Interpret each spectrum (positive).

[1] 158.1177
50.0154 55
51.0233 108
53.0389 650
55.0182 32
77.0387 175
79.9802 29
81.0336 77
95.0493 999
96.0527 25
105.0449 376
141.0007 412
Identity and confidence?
Composition C8H16NO2+; not identified further. Retention time: 8.4 min. CE 57.
Peak assignments: 95.0493 C6H7O+ (loss of C2H9NO) | 81.0336 C5H5O+ (loss of C3H11NO) | 77.0387 C6H5+ (loss of C2H11NO2) | 53.0389 C4H5+ | 51.0233 C4H3+

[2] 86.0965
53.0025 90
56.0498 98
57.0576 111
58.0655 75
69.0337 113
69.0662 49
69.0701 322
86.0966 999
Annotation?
Composition C5H12N+; not identified further. Retention time: 8.4 min. CE 57.
Peak assignments: 86.0966 C5H12N+ precursor | 69.0701 C5H9+ (loss of NH3) | 58.0655 C3H8N+ (loss of C2H4) | 56.0498 C3H6N+ (loss of C2H6)

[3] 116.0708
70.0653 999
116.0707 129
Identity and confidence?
Best structure, with high confidence: Proline, O=C(O)C1CCCN1 (C5H9NO2, [M+H]+). Class: Carboxylic acids and derivatives. Retention time: 8.4 min. CE 57.
Peak assignments: 116.0707 C5H10NO2+ precursor | 70.0653 C4H8N+ pyrrolinium (proline/pyrrolidine immonium)
Chance of each structure for C5H9NO2 [M+H]+: Proline, O=C(O)C1CCCN1: 92% | none of these: 8%

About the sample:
Organism listed for the study: Eggerthella lenta
Acquired on: Thermo Q Exactive HF hybrid Orbitrap
Sample: time point: TP4; arg group: HR; time: 56; material: Bacterial culture supernatant; chromatography: HILIC; ACQUITY UPLC BEH Amide (150 x 2.1mm,1.7um)
Title: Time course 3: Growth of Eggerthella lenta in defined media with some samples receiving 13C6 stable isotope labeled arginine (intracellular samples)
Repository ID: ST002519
